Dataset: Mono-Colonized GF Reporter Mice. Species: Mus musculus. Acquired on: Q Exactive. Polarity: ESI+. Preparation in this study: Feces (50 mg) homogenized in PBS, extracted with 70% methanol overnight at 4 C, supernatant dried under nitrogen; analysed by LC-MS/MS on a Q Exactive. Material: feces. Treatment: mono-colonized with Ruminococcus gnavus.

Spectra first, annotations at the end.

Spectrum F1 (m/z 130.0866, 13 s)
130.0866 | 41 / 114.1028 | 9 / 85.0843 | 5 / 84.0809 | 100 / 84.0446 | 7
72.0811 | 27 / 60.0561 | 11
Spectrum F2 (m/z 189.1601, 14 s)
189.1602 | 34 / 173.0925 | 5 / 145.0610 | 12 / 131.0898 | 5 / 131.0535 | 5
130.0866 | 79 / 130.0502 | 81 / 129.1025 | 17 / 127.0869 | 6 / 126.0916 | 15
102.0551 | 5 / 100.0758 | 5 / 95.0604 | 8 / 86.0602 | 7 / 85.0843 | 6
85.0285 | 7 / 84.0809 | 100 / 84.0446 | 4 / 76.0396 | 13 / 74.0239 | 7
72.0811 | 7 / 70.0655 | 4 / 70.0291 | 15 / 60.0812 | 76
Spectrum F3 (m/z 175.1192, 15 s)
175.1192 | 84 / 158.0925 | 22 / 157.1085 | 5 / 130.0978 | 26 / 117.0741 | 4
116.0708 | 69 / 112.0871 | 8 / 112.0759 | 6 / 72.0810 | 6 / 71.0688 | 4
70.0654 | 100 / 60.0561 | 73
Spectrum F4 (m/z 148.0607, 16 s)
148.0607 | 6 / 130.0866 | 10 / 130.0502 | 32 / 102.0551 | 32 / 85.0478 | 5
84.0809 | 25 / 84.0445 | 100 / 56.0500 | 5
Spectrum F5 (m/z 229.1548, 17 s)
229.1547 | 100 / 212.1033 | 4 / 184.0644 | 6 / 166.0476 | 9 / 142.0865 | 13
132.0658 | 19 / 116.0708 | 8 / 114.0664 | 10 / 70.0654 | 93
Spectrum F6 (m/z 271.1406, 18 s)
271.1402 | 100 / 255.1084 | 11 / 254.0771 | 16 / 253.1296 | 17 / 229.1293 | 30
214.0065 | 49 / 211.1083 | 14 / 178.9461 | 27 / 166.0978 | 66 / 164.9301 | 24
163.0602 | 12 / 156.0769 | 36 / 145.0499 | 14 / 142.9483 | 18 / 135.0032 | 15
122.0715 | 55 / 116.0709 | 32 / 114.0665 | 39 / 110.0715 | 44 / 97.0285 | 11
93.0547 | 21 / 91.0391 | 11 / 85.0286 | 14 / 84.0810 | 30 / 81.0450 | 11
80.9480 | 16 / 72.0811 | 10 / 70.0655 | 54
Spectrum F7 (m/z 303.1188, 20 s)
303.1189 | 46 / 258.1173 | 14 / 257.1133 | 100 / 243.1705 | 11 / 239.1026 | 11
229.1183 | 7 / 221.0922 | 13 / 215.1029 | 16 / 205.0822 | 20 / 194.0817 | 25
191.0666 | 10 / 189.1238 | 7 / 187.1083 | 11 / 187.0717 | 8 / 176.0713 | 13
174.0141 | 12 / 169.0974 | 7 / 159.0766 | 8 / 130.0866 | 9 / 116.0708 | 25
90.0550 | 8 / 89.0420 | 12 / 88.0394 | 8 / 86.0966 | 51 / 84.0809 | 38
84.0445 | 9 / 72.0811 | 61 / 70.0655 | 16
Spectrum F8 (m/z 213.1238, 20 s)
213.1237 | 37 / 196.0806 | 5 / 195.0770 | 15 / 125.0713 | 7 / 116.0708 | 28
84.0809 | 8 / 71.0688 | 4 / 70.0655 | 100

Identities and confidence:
F1 (130.0866): Likely formula C6H11NO2 ([M+H]+, ion C6H12NO2+). Likely class: Carboxylic acids and derivatives.
Ranked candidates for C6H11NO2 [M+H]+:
- Pipecolic acid, O=C(O)C1CCCCN1, p=0.31
- none of these, p=0.69
F2 (189.1601): Ion formula C9H21N2O2+; adduct and structure open.
F3 (175.1192): Putatively Arginine (C6H14N4O2, [M+H]+): N=C(N)NCCCC(N)C(=O)O Stereochemistry is not determined. Belongs to Organic acids and derivatives / Carboxylic acids and derivatives.
F4 (148.0607): Fragments: 130.0502 C5H8NO3+, 102.0551 C4H8NO2+, 84.0445 C4H6NO+. glutamic acid, C5H9NO4, [M+H]+, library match (level 2). SMILES NC(CCC(=O)O)C(=O)O
F5 (229.1548): Ion formula C11H21N2O3+; adduct and structure open.
Ranked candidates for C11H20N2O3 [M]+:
- Tmap, CC(C(=O)N1CCCC1C(=O)[O-])[N+](C)(C)C, p=0.11
- none of these, p=0.89
F6 (271.1406): C11H19N4O4+ fits the precursor and fragments; [M+H]+ of C11H18N4O4. Structure not assigned.
F7 (303.1188): Peaks explained: 257.1133 C11H17N2O5+, 194.0817 C10H12NO3+, 116.0708 C5H10NO2+, 86.0966 C5H12N+, 84.0809 C5H10N+, 72.0811 C4H10N+. Likely formula C12H18N2O7 ([M+H]+, ion C12H19N2O7+). Estimated probability 0.94.
F8 (213.1238): Ion formula C10H17N2O3+; adduct and structure open. Likely class: Carboxylic acids and derivatives. Estimated probability 1.00.
